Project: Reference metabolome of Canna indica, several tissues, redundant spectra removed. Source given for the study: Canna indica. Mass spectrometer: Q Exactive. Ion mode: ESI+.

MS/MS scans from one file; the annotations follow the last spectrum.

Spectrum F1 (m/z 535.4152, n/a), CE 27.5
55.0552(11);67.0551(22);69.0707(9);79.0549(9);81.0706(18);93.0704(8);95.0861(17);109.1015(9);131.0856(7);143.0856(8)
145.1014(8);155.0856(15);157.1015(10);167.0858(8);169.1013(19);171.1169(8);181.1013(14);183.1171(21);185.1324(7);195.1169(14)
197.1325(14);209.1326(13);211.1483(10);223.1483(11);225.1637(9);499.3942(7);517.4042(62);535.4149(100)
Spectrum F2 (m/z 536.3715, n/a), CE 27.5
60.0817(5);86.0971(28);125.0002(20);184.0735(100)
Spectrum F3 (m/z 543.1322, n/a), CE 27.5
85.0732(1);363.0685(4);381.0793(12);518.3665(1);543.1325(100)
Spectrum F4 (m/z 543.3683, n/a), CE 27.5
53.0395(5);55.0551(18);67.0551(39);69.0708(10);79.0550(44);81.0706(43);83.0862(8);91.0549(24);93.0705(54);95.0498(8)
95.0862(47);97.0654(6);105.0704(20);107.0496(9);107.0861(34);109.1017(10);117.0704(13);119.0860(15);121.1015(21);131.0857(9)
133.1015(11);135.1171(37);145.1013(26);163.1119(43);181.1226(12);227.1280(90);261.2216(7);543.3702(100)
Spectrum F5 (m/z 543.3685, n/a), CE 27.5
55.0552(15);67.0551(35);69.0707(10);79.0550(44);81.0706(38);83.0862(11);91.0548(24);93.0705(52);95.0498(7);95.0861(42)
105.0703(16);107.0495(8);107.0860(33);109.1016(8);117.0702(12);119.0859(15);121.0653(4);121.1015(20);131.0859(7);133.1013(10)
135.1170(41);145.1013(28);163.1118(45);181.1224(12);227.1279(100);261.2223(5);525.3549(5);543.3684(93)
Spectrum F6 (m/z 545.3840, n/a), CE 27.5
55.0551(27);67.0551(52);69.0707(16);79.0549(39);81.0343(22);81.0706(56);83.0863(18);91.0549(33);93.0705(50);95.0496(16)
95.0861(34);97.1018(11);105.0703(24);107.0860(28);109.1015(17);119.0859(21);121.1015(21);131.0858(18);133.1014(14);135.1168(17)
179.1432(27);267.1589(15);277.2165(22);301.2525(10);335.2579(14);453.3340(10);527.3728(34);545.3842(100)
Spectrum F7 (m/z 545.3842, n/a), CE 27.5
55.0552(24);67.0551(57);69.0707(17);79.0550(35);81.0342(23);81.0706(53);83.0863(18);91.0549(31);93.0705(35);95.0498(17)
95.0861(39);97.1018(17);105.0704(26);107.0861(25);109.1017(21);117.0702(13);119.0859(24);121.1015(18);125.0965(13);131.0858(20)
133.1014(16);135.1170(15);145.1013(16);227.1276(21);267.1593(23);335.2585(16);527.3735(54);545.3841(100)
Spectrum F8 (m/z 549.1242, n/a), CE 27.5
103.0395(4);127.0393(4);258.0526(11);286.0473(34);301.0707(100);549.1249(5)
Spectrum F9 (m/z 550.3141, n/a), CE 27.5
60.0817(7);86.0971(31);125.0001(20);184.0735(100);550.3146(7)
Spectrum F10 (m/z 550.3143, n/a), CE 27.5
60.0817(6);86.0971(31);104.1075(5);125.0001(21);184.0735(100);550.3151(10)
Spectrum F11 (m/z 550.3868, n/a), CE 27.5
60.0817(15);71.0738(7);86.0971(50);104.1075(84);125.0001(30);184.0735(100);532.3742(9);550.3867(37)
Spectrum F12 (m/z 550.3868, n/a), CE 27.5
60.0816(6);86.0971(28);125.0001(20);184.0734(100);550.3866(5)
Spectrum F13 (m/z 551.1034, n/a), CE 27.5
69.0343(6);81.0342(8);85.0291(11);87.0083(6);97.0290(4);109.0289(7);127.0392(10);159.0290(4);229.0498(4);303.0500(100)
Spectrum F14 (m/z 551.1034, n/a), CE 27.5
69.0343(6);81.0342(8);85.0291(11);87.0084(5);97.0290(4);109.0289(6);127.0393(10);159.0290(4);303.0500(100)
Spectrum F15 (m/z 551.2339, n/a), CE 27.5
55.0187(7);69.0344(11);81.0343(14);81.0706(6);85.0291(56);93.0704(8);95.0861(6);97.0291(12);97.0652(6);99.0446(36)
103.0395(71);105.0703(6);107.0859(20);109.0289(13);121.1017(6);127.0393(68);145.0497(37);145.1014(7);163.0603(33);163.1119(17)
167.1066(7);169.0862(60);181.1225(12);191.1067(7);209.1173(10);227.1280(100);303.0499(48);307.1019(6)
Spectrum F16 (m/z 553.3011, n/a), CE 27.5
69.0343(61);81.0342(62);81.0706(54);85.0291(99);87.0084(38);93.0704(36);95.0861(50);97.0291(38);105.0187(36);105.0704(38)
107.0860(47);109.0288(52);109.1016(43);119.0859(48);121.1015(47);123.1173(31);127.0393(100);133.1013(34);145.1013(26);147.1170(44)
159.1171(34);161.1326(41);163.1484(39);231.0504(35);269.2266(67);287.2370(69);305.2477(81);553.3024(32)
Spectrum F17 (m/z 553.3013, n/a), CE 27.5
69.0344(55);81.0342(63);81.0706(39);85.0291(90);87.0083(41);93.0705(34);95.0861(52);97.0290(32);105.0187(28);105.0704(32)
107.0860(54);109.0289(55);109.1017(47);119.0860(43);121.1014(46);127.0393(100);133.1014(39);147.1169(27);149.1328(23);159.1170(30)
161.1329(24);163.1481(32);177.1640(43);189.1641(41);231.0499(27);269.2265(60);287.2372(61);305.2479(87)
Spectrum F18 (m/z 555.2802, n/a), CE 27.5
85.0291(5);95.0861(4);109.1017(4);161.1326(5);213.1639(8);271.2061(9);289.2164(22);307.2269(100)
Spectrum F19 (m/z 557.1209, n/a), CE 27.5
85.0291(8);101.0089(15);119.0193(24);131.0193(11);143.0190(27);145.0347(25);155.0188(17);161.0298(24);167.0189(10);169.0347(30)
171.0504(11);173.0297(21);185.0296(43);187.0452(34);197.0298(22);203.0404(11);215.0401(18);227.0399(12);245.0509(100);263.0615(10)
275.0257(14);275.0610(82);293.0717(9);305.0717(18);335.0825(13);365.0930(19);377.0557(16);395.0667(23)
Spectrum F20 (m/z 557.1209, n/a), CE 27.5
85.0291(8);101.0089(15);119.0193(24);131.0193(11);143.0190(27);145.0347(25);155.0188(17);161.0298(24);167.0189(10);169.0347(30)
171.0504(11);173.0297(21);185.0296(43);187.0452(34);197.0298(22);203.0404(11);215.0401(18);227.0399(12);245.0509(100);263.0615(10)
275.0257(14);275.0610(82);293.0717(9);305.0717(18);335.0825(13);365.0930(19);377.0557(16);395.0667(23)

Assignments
F1 (535.4152): The ion is C36H55O3+.
Assigned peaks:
535.4149 C36H55O3+ precursor
517.4042 C36H53O2+ loss of H2O
499.3942 C36H51O+ loss of 2 H2O
225.1637 C17H21+
223.1483 C17H19+
211.1483 C16H19+
209.1326 C16H17+
197.1325 C15H17+
195.1169 C15H15+
185.1324 C14H17+
183.1171 C14H15+
181.1013 C14H13+
171.1169 C13H15+
169.1013 C13H13+
167.0858 C13H11+
157.1015 C12H13+
155.0856 C12H11+
145.1014 C11H13+
143.0856 C11H11+
131.0856 C10H11+
109.1015 C8H13+
95.0861 C7H11+
93.0704 C7H9+
81.0706 C6H9+
79.0549 C6H7+
69.0707 C5H9+
67.0551 C5H7+
55.0552 C4H7+
F2 (536.3715): Lipid: LPC 19:1 (C27H54NO7P, [M+H]+).
Assigned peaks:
184.0735 C5H15NO4P+
125.0002 C2H6O4P+
86.0971 C5H12N+
60.0817 C3H10N+
F3 (543.1322): The ion is C21H28NaO15+.
Assigned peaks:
543.1325 C21H28NaO15+ precursor
381.0793 C15H18NaO10+ loss of C6H10O5
F4 (543.3683): The ion is C33H51O6+.
Assigned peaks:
543.3702 C33H51O6+ precursor
261.2216 C18H29O+
227.1280 C12H19O4+
181.1226 C11H17O2+
163.1119 C11H15O+
145.1013 C11H13+
135.1171 C10H15+
133.1015 C10H13+
131.0857 C10H11+
121.1015 C9H13+
119.0860 C9H11+
117.0704 C9H9+
109.1017 C8H13+
107.0861 C8H11+
107.0496 C7H7O+
105.0704 C8H9+
97.0654 C6H9O+
95.0862 C7H11+
95.0498 C6H7O+
93.0705 C7H9+
91.0549 C7H7+
83.0862 C6H11+
81.0706 C6H9+
79.0550 C6H7+
69.0708 C5H9+
67.0551 C5H7+
55.0551 C4H7+
53.0395 C4H5+
F5 (543.3685): The ion is C33H51O6+.
Assigned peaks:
543.3684 C33H51O6+ precursor
261.2223 C18H29O+
227.1279 C12H19O4+
181.1224 C11H17O2+
163.1118 C11H15O+
145.1013 C11H13+
135.1170 C10H15+
133.1013 C10H13+
131.0859 C10H11+
121.1015 C9H13+
121.0653 C8H9O+
119.0859 C9H11+
117.0702 C9H9+
109.1016 C8H13+
107.0860 C8H11+
107.0495 C7H7O+
105.0703 C8H9+
95.0861 C7H11+
95.0498 C6H7O+
93.0705 C7H9+
91.0548 C7H7+
83.0862 C6H11+
81.0706 C6H9+
79.0550 C6H7+
69.0707 C5H9+
67.0551 C5H7+
55.0552 C4H7+
F6 (545.3840): The ion is C33H53O6+.
Assigned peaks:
545.3842 C33H53O6+ precursor
277.2165 C18H29O2+
179.1432 C12H19O+
135.1168 C10H15+
133.1014 C10H13+
131.0858 C10H11+
121.1015 C9H13+
119.0859 C9H11+
109.1015 C8H13+
107.0860 C8H11+
105.0703 C8H9+
97.1018 C7H13+
95.0861 C7H11+
95.0496 C6H7O+
93.0705 C7H9+
91.0549 C7H7+
83.0863 C6H11+
81.0706 C6H9+
81.0343 C5H5O+
79.0549 C6H7+
69.0707 C5H9+
67.0551 C5H7+
55.0551 C4H7+
F7 (545.3842): The ion is C33H53O6+.
Assigned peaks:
545.3841 C33H53O6+ precursor
527.3735 C33H51O5+ loss of H2O
335.2585 C21H35O3+
267.1593 C15H23O4+
145.1013 C11H13+
135.1170 C10H15+
133.1014 C10H13+
131.0858 C10H11+
125.0965 C8H13O+
121.1015 C9H13+
119.0859 C9H11+
117.0702 C9H9+
109.1017 C8H13+
107.0861 C8H11+
105.0704 C8H9+
97.1018 C7H13+
95.0861 C7H11+
95.0498 C6H7O+
93.0705 C7H9+
91.0549 C7H7+
83.0863 C6H11+
81.0706 C6H9+
81.0342 C5H5O+
79.0550 C6H7+
69.0707 C5H9+
67.0551 C5H7+
55.0552 C4H7+
F8 (549.1242): Ion C25H25O14+, likely [M+H]+ of C25H24O14; structure open. Likely class: Flavonoids.
Assigned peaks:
549.1249 C25H25O14+ precursor
301.0707 C16H13O6+
286.0473 C15H10O6+•
258.0526 C14H10O5+•
127.0393 C6H7O3+
103.0395 C4H7O3+
Structure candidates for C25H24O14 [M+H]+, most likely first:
COc1cc(O)c2c(=O)c(OC3OC(COC(=O)CC(=O)O)C(O)C(O)C3O)c(-c3ccc(O)cc3)oc2c1 (in silico) (12%)
something else (88%)
F9 (550.3141): The ion is C26H49NO9P+. Likely class: Glycerophospholipids.
Assigned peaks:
550.3146 C26H49NO9P+ precursor
184.0735 C5H15NO4P+
125.0001 C2H6O4P+
86.0971 C5H12N+
60.0817 C3H10N+
F10 (550.3143): The ion is C26H49NO9P+.
Assigned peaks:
550.3151 C26H49NO9P+ precursor
184.0735 C5H15NO4P+
125.0001 C2H6O4P+
104.1075 C5H14NO+
86.0971 C5H12N+
60.0817 C3H10N+
F11 (550.3868): LPC 20:1, C28H56NO7P, [M+H]+; lysophosphatidylcholine by its class-specific fragments.
Assigned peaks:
550.3867 C28H57NO7P+ precursor
184.0735 C5H15NO4P+
125.0001 C2H6O4P+
104.1075 C5H14NO+
86.0971 C5H12N+
60.0817 C3H10N+
F12 (550.3868): Lipid: LPC 20:1 (C28H56NO7P, [M+H]+).
Assigned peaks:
550.3866 C28H57NO7P+ precursor
184.0734 C5H15NO4P+
125.0001 C2H6O4P+
86.0971 C5H12N+
60.0816 C3H10N+
F13 (551.1034): Neutral formula C24H22O15 ([M+H]+); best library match Quercetin 3-O-malonylglucoside, SMILES O=C(O)CC(=O)OCC1OC(Oc2c(-c3ccc(O)c(O)c3)oc3cc(O)cc(O)c3c2=O)C(O)C(O)C1O. Regioisomers cannot be ruled out by MS2.
Assigned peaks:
229.0498 C13H9O4+
159.0290 C6H7O5+
127.0392 C6H7O3+
109.0289 C6H5O2+
97.0290 C5H5O2+
87.0083 C3H3O3+
85.0291 C4H5O2+
81.0342 C5H5O+
69.0343 C4H5O+
F14 (551.1034): C24H22O15, seen as [M+H]+. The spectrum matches Quercetin 3-O-malonylglucoside, O=C(O)CC(=O)OCC1OC(Oc2c(-c3ccc(O)c(O)c3)oc3cc(O)cc(O)c3c2=O)C(O)C(O)C1O (MSI level 2). A positional isomer or stereoisomer could give the same spectrum.
Assigned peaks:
159.0290 C6H7O5+
127.0393 C6H7O3+
109.0289 C6H5O2+
97.0290 C5H5O2+
87.0084 C3H3O3+
85.0291 C4H5O2+
81.0342 C5H5O+
69.0343 C4H5O+
F15 (551.2339): Ion C24H39O14+, likely [M+H]+ of C24H38O14; structure open.
Assigned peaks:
227.1280 C12H19O4+
209.1173 C12H17O3+
191.1067 C12H15O2+
181.1225 C11H17O2+
169.0862 C9H13O3+
167.1066 C10H15O2+
163.1119 C11H15O+
163.0603 C6H11O5+
145.1014 C11H13+
145.0497 C6H9O4+
127.0393 C6H7O3+
121.1017 C9H13+
109.0289 C6H5O2+
107.0859 C8H11+
105.0703 C8H9+
103.0395 C4H7O3+
99.0446 C5H7O2+
97.0652 C6H9O+
97.0291 C5H5O2+
95.0861 C7H11+
93.0704 C7H9+
85.0291 C4H5O2+
81.0706 C6H9+
81.0343 C5H5O+
69.0344 C4H5O+
55.0187 C3H3O+
F16 (553.3011): Ion C29H45O10+, likely [M+H]+ of C29H44O10; structure open.
Assigned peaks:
553.3024 C29H45O10+ precursor
305.2477 C20H33O2+
269.2266 C20H29+
231.0504 C9H11O7+
163.1484 C12H19+
161.1326 C12H17+
159.1171 C12H15+
147.1170 C11H15+
145.1013 C11H13+
133.1013 C10H13+
127.0393 C6H7O3+
123.1173 C9H15+
121.1015 C9H13+
119.0859 C9H11+
109.1016 C8H13+
109.0288 C6H5O2+
107.0860 C8H11+
105.0704 C8H9+
105.0187 C3H5O4+
97.0291 C5H5O2+
95.0861 C7H11+
93.0704 C7H9+
87.0084 C3H3O3+
85.0291 C4H5O2+
81.0706 C6H9+
81.0342 C5H5O+
69.0343 C4H5O+
F17 (553.3013): Ion C29H45O10+, likely [M+H]+ of C29H44O10; structure open.
Assigned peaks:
305.2479 C20H33O2+
287.2372 C20H31O+
269.2265 C20H29+
231.0499 C9H11O7+
189.1641 C14H21+
177.1640 C13H21+
163.1481 C12H19+
161.1329 C12H17+
159.1170 C12H15+
149.1328 C11H17+
147.1169 C11H15+
133.1014 C10H13+
127.0393 C6H7O3+
121.1014 C9H13+
119.0860 C9H11+
109.1017 C8H13+
109.0289 C6H5O2+
107.0860 C8H11+
105.0704 C8H9+
105.0187 C3H5O4+
97.0290 C5H5O2+
95.0861 C7H11+
93.0705 C7H9+
87.0083 C3H3O3+
85.0291 C4H5O2+
81.0706 C6H9+
81.0342 C5H5O+
69.0344 C4H5O+
F18 (555.2802): Ion C28H43O11+, likely [M+H]+ of C28H42O11; structure open.
Assigned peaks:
307.2269 C19H31O3+
289.2164 C19H29O2+
271.2061 C19H27O+
213.1639 C16H21+
161.1326 C12H17+
109.1017 C8H13+
95.0861 C7H11+
85.0291 C4H5O2+
F19 (557.1209): Unassigned.
F20 (557.1209): No annotation.
